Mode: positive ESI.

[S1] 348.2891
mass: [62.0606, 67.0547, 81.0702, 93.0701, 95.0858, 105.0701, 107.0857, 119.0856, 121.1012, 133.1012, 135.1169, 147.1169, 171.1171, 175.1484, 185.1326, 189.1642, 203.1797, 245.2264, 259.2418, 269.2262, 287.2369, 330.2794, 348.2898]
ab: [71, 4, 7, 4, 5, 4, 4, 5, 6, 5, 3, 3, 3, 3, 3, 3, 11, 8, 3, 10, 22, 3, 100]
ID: N-acylethanolamine; NAE 20:4; C22H37NO2; [M+H]+. It comes off at 16.5 min.
Peaks: 62.0606 C2H8NO+; 67.0547 C5H7+; 81.0702 C6H9+; 93.0701 C7H9+; 95.0858 C7H11+; 105.0701 C8H9+; 107.0857 C8H11+; 119.0856 C9H11+; 121.1012 C9H13+; 133.1012 C10H13+; 135.1169 C10H15+; 147.1169 C11H15+; 171.1171 C13H15+ loss of C9H23NO2; 175.1484 C13H19+ loss of C9H19NO2; 185.1326 C14H17+ loss of C8H21NO2; 189.1642 C14H21+ loss of C8H17NO2; 203.1797 C15H23+ loss of C7H15NO2; 245.2264 C18H29+ loss of C4H9NO2; 259.2418 C19H31+ loss of C3H7NO2; 269.2262 C20H29+ loss of C2H9NO2; 287.2369 C20H31O+ loss of C2H7NO; 330.2794 C22H36NO+ loss of H2O; 348.2898 precursor

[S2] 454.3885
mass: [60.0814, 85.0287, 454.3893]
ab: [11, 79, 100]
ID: [M+H]+ of CAR 20:1, C27H51NO4 (rule-based lipid annotation). It comes off at 16.2 min.
Peaks: 60.0814 C3H10N+; 85.0287 C4H5O2+; 454.3893 precursor

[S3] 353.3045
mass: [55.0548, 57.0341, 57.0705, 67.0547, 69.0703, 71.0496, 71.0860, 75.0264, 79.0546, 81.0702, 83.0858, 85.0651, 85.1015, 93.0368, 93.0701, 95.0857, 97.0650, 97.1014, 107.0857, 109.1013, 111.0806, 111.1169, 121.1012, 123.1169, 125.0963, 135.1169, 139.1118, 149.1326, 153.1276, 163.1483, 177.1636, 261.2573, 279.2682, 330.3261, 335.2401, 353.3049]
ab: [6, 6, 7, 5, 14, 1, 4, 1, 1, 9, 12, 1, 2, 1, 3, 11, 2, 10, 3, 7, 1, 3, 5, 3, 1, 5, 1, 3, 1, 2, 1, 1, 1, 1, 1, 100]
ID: Ion formula C22H41O3+; adduct and structure open. Class: Glycerolipids. It comes off at 15.8 min.
Peaks: 55.0548 C4H7+; 57.0341 C3H5O+; 57.0705 C4H9+; 67.0547 C5H7+; 69.0703 C5H9+; 71.0496 C4H7O+; 71.0860 C5H11+; 79.0546 C6H7+; 81.0702 C6H9+; 83.0858 C6H11+; 85.0651 C5H9O+; 85.1015 C6H13+; 93.0701 C7H9+; 95.0857 C7H11+; 97.0650 C6H9O+; 97.1014 C7H13+; 107.0857 C8H11+; 109.1013 C8H13+; 111.0806 C7H11O+; 111.1169 C8H15+; 121.1012 C9H13+; 123.1169 C9H15+; 125.0963 C8H13O+; 135.1169 C10H15+; 139.1118 C9H15O+; 149.1326 C11H17+; 153.1276 C10H17O+; 163.1483 C12H19+ loss of C10H22O3; 177.1636 C13H21+ loss of C9H20O3; 261.2573 C19H33+ loss of C3H8O3; 279.2682 C19H35O+ loss of C3H6O2; 353.3049 precursor

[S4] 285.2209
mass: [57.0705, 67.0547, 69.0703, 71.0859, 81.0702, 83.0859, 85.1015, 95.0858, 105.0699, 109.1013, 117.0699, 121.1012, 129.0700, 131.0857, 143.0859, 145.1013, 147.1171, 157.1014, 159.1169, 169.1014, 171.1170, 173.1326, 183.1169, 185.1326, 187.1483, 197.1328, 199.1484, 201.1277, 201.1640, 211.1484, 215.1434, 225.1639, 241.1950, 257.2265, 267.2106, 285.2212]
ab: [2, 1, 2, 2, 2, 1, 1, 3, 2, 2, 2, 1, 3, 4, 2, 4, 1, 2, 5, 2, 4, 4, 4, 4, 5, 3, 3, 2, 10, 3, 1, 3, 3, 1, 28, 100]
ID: Best ion formula, uncertain: C20H29O+. It comes off at 16.5 min.
Peaks: 57.0705 C4H9+; 67.0547 C5H7+; 69.0703 C5H9+; 71.0859 C5H11+; 81.0702 C6H9+; 83.0859 C6H11+; 85.1015 C6H13+; 95.0858 C7H11+ loss of C13H18O; 105.0699 C8H9+ loss of C12H20O; 109.1013 C8H13+ loss of C12H16O; 117.0699 C9H9+ loss of C11H20O; 121.1012 C9H13+ loss of C11H16O; 129.0700 C10H9+ loss of C10H20O; 131.0857 C10H11+ loss of C10H18O; 143.0859 C11H11+ loss of C9H18O; 145.1013 C11H13+ loss of C9H16O; 147.1171 C11H15+ loss of C9H14O; 157.1014 C12H13+ loss of C8H16O; 159.1169 C12H15+ loss of C8H14O; 169.1014 C13H13+ loss of C7H16O; 171.1170 C13H15+ loss of C7H14O; 173.1326 C13H17+ loss of C7H12O; 183.1169 C14H15+ loss of C6H14O; 185.1326 C14H17+ loss of C6H12O; 187.1483 C14H19+ loss of C6H10O; 197.1328 C15H17+ loss of C5H12O; 199.1484 C15H19+ loss of C5H10O; 201.1277 C14H17O+ loss of C6H12; 201.1640 C15H21+ loss of C5H8O; 211.1484 C16H19+ loss of C4H10O; 215.1434 C15H19O+ loss of C5H10; 225.1639 C17H21+ loss of C3H8O; 241.1950 C18H25+ loss of C2H4O; 257.2265 C19H29+ loss of CO; 267.2106 C20H27+ loss of H2O; 285.2212 precursor

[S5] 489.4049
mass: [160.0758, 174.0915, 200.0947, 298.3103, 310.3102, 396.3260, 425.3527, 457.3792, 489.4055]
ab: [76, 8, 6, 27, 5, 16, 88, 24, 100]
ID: Ion C30H53N2O3+, likely [M+H]+ of C30H52N2O3; structure open. Class: Indoles and derivatives. It comes off at 15.8 min.
Peaks: 160.0758 C10H10NO+; 174.0915 C11H12NO+; 298.3103 C19H40NO+ loss of C11H13NO2; 310.3102 C20H40NO+ loss of C10H13NO2; 396.3260 C27H42NO+ loss of C3H11NO2; 425.3527 C28H45N2O+ loss of C2H8O2; 457.3792 C29H49N2O2+ loss of CH4O; 489.4055 precursor

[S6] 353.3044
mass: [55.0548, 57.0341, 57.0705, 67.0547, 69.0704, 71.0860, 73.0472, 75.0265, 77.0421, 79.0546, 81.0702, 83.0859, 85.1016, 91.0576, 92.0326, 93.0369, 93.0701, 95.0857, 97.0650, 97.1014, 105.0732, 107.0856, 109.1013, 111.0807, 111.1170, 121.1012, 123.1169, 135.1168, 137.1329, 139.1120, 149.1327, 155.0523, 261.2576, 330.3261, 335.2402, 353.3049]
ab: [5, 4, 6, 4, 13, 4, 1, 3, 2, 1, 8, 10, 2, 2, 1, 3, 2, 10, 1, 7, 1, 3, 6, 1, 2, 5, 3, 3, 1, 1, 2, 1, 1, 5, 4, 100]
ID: Ion formula C22H41O3+; adduct and structure open. It comes off at 16.2 min.
Peaks: 55.0548 C4H7+; 57.0341 C3H5O+; 57.0705 C4H9+; 67.0547 C5H7+; 69.0704 C5H9+; 71.0860 C5H11+; 79.0546 C6H7+; 81.0702 C6H9+; 83.0859 C6H11+; 85.1016 C6H13+; 93.0701 C7H9+; 95.0857 C7H11+; 97.0650 C6H9O+; 97.1014 C7H13+; 107.0856 C8H11+; 109.1013 C8H13+; 111.0807 C7H11O+; 111.1170 C8H15+; 121.1012 C9H13+; 123.1169 C9H15+; 135.1168 C10H15+; 137.1329 C10H17+; 139.1120 C9H15O+; 149.1327 C11H17+; 261.2576 C19H33+ loss of C3H8O3; 353.3049 precursor

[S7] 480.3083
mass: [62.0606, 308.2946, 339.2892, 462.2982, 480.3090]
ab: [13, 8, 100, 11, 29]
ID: [M+H]+ of LPE 18:1, C23H46NO7P (rule-based lipid annotation). It comes off at 16.2 min.
Peaks: 62.0606 C2H8NO+; 308.2946 C20H38NO+ loss of C3H9O6P; 339.2892 C21H39O3+ loss of C2H8NO4P; 462.2982 C23H45NO6P+ loss of H2O; 480.3090 precursor

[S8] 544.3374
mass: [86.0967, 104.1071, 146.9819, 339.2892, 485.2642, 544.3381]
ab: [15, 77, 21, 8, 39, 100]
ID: [M+Na]+ of LPC 18:1, C26H52NO7P; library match, given at the level the spectrum supports. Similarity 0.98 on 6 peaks. It comes off at 15.9 min.
Peaks: 86.0967 C5H12N+; 104.1071 C5H14NO+; 146.9819 C2H5NaO4P+; 339.2892 C21H39O3+; 485.2642 C23H43NaO7P+ loss of C3H9N; 544.3381 precursor

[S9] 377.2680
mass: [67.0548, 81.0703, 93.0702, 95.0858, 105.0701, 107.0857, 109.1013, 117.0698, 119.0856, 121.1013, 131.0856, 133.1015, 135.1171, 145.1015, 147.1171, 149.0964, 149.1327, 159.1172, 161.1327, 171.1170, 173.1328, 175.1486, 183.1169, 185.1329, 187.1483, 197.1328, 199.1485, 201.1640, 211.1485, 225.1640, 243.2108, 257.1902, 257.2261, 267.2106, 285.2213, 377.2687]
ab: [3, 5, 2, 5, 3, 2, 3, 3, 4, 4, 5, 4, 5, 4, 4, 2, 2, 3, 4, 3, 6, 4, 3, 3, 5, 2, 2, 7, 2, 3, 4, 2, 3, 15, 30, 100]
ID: Ion formula C23H37O4+; adduct and structure open. It comes off at 16.6 min.
Peaks: 67.0548 C5H7+; 81.0703 C6H9+; 93.0702 C7H9+; 95.0858 C7H11+; 105.0701 C8H9+; 107.0857 C8H11+; 109.1013 C8H13+; 117.0698 C9H9+; 119.0856 C9H11+; 121.1013 C9H13+; 131.0856 C10H11+; 133.1015 C10H13+; 135.1171 C10H15+; 145.1015 C11H13+; 147.1171 C11H15+; 149.0964 C10H13O+; 149.1327 C11H17+; 159.1172 C12H15+; 161.1327 C12H17+; 171.1170 C13H15+; 173.1328 C13H17+; 175.1486 C13H19+; 183.1169 C14H15+ loss of C9H22O4; 185.1329 C14H17+ loss of C9H20O4; 187.1483 C14H19+ loss of C9H18O4; 197.1328 C15H17+ loss of C8H20O4; 199.1485 C15H19+ loss of C8H18O4; 201.1640 C15H21+ loss of C8H16O4; 243.2108 C18H27+ loss of C5H10O4; 257.1902 C18H25O+ loss of C5H12O3; 257.2261 C19H29+ loss of C4H8O4; 267.2106 C20H27+ loss of C3H10O4; 285.2213 C20H29O+ loss of C3H8O3; 377.2687 precursor

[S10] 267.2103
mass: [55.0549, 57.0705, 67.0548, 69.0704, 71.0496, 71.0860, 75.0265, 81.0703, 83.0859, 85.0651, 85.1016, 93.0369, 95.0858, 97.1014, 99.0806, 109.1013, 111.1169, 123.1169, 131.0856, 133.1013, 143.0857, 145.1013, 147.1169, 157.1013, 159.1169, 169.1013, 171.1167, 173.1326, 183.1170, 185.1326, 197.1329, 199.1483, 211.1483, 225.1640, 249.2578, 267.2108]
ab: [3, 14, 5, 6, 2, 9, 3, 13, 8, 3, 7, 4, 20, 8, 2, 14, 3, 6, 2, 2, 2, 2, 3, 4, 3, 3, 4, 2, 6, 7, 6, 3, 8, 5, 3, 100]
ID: Ion formula C20H27+; adduct and structure open. It comes off at 16.6 min.
Peaks: 55.0549 C4H7+; 57.0705 C4H9+; 67.0548 C5H7+; 69.0704 C5H9+ loss of C15H18; 71.0860 C5H11+ loss of C15H16; 81.0703 C6H9+ loss of C14H18; 83.0859 C6H11+ loss of C14H16; 85.1016 C6H13+ loss of C14H14; 95.0858 C7H11+ loss of C13H16; 97.1014 C7H13+ loss of C13H14; 109.1013 C8H13+ loss of C12H14; 111.1169 C8H15+ loss of C12H12; 123.1169 C9H15+ loss of C11H12; 131.0856 C10H11+ loss of C10H16; 133.1013 C10H13+ loss of C10H14; 143.0857 C11H11+ loss of C9H16; 145.1013 C11H13+ loss of C9H14; 147.1169 C11H15+ loss of C9H12; 157.1013 C12H13+ loss of C8H14; 159.1169 C12H15+ loss of C8H12; 169.1013 C13H13+ loss of C7H14; 171.1167 C13H15+ loss of C7H12; 173.1326 C13H17+ loss of C7H10; 183.1170 C14H15+ loss of C6H12; 185.1326 C14H17+ loss of C6H10; 197.1329 C15H17+ loss of C5H10; 199.1483 C15H19+ loss of C5H8; 211.1483 C16H19+ loss of C4H8; 225.1640 C17H21+ loss of C3H6; 267.2108 precursor

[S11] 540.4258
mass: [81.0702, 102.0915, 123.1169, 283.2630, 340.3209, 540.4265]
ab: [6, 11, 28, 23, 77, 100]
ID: Ion formula C31H58NO6+; adduct and structure open. It comes off at 15.8 min.
Peaks: 81.0702 C6H9+; 102.0915 C5H12NO+; 123.1169 C9H15+; 283.2630 C18H35O2+; 340.3209 C21H42NO2+; 540.4265 precursor

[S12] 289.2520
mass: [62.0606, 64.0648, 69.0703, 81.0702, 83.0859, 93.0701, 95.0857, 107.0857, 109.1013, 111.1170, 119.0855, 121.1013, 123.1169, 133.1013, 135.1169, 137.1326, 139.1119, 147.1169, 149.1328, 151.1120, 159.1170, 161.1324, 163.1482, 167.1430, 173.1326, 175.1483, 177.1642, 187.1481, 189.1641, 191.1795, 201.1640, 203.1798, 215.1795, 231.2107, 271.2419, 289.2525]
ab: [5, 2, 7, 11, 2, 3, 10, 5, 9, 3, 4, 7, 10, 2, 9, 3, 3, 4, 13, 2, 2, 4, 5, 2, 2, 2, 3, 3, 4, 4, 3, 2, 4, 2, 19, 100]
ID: Ion formula C20H33O+; adduct and structure open. It comes off at 16.1 min.
Peaks: 69.0703 C5H9+; 81.0702 C6H9+; 83.0859 C6H11+; 93.0701 C7H9+ loss of C13H24O; 95.0857 C7H11+ loss of C13H22O; 107.0857 C8H11+ loss of C12H22O; 109.1013 C8H13+ loss of C12H20O; 111.1170 C8H15+ loss of C12H18O; 119.0855 C9H11+ loss of C11H22O; 121.1013 C9H13+ loss of C11H20O; 123.1169 C9H15+ loss of C11H18O; 133.1013 C10H13+ loss of C10H20O; 135.1169 C10H15+ loss of C10H18O; 137.1326 C10H17+ loss of C10H16O; 139.1119 C9H15O+ loss of C11H18; 147.1169 C11H15+ loss of C9H18O; 149.1328 C11H17+ loss of C9H16O; 151.1120 C10H15O+ loss of C10H18; 159.1170 C12H15+ loss of C8H18O; 161.1324 C12H17+ loss of C8H16O; 163.1482 C12H19+ loss of C8H14O; 167.1430 C11H19O+ loss of C9H14; 173.1326 C13H17+ loss of C7H16O; 175.1483 C13H19+ loss of C7H14O; 177.1642 C13H21+ loss of C7H12O; 187.1481 C14H19+ loss of C6H14O; 189.1641 C14H21+ loss of C6H12O; 191.1795 C14H23+ loss of C6H10O; 201.1640 C15H21+ loss of C5H12O; 203.1798 C15H23+ loss of C5H10O; 215.1795 C16H23+ loss of C4H10O; 231.2107 C17H27+ loss of C3H6O; 271.2419 C20H31+ loss of H2O; 289.2525 precursor

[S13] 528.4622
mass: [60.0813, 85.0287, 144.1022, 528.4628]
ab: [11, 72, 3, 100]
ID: Ion formula C31H62NO5+; adduct and structure open. It comes off at 16.0 min.
Peaks: 60.0813 C3H10N+; 85.0287 C4H5O2+; 144.1022 C7H14NO2+; 528.4628 precursor

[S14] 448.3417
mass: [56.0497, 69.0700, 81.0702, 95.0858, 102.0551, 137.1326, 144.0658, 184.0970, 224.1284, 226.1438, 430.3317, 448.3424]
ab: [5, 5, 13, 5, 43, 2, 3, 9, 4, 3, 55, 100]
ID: Best ion formula, uncertain: C27H46NO4+. It comes off at 16.3 min.
Peaks: 56.0497 C3H6N+; 69.0700 C5H9+; 81.0702 C6H9+; 95.0858 C7H11+; 102.0551 C4H8NO2+; 137.1326 C10H17+; 144.0658 C6H10NO3+; 184.0970 C9H14NO3+; 224.1284 C12H18NO3+; 226.1438 C12H20NO3+; 430.3317 C27H44NO3+ loss of H2O; 448.3424 precursor

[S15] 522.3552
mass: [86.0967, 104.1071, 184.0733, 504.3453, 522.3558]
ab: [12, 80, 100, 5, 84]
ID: Lipid: LPC 18:1 (C26H52NO7P, [M+H]+). It comes off at 15.9 min.
Peaks: 86.0967 C5H12N+; 104.1071 C5H14NO+; 184.0733 C5H15NO4P+; 504.3453 C26H51NO6P+ loss of H2O; 522.3558 precursor

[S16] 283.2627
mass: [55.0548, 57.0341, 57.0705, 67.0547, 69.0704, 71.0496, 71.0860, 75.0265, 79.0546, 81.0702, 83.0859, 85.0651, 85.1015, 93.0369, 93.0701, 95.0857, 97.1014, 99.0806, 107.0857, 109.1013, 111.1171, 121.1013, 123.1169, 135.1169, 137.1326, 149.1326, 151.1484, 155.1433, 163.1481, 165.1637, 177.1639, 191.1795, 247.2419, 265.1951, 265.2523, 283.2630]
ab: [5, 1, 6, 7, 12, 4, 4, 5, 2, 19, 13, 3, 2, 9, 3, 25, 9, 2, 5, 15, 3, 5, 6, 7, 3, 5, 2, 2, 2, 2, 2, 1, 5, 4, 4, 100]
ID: Ion C18H35O2+, likely [M+H]+ of C18H34O2; structure open. It comes off at 16.6 min.
Peaks: 55.0548 C4H7+; 57.0341 C3H5O+; 57.0705 C4H9+; 67.0547 C5H7+; 69.0704 C5H9+; 71.0496 C4H7O+; 71.0860 C5H11+; 79.0546 C6H7+; 81.0702 C6H9+; 83.0859 C6H11+; 85.0651 C5H9O+ loss of C13H26O; 85.1015 C6H13+ loss of C12H22O2; 93.0701 C7H9+ loss of C11H26O2; 95.0857 C7H11+ loss of C11H24O2; 97.1014 C7H13+ loss of C11H22O2; 99.0806 C6H11O+ loss of C12H24O; 107.0857 C8H11+ loss of C10H24O2; 109.1013 C8H13+ loss of C10H22O2; 111.1171 C8H15+ loss of C10H20O2; 121.1013 C9H13+ loss of C9H22O2; 123.1169 C9H15+ loss of C9H20O2; 135.1169 C10H15+ loss of C8H20O2; 137.1326 C10H17+ loss of C8H18O2; 149.1326 C11H17+ loss of C7H18O2; 151.1484 C11H19+ loss of C7H16O2; 155.1433 C10H19O+ loss of C8H16O; 165.1637 C12H21+ loss of C6H14O2; 247.2419 C18H31+ loss of 2 H2O; 265.2523 C18H33O+ loss of H2O; 283.2630 precursor

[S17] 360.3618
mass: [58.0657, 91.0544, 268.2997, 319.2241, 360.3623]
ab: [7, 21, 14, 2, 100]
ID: Cetalkonium, CCCCCCCCCCCCCCCC[N+](C)(C)Cc1ccccc1 or a close isomer (C25H46N, [M]+). Class: Benzene and substituted derivatives. It comes off at 16.1 min.
Peaks: 58.0657 C3H8N+; 91.0544 C7H7+; 268.2997 C18H38N+ loss of C7H8; 360.3623 precursor
Chance of each structure for C25H46N [M]+: Cetalkonium, CCCCCCCCCCCCCCCC[N+](C)(C)Cc1ccccc1 97%; something else 3%

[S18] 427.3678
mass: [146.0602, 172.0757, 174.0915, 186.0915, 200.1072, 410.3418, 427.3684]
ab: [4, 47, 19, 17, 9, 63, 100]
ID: Ion C28H47N2O+, likely [M+H]+ of C28H46N2O; structure open. It comes off at 16.3 min.
Peaks: 146.0602 C9H8NO+; 172.0757 C11H10NO+; 174.0915 C11H12NO+; 186.0915 C12H12NO+; 200.1072 C13H14NO+; 410.3418 C28H44NO+ loss of NH3; 427.3684 precursor

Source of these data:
Source: Caenorhabditis elegans
MS platform: Q Exactive HF
Sample: strain: N2 (wild type); material: worm body (endo-metabolome); genotype: wild type; method: positive mode, MS2 top10
Title: Serotonin biosynthesis and metabolism in C. elegans
Tags: metabolomics, C. elegans, serotonin, tryptophan hydroxylase, phenylalanine hydroxylase, biosynthesis
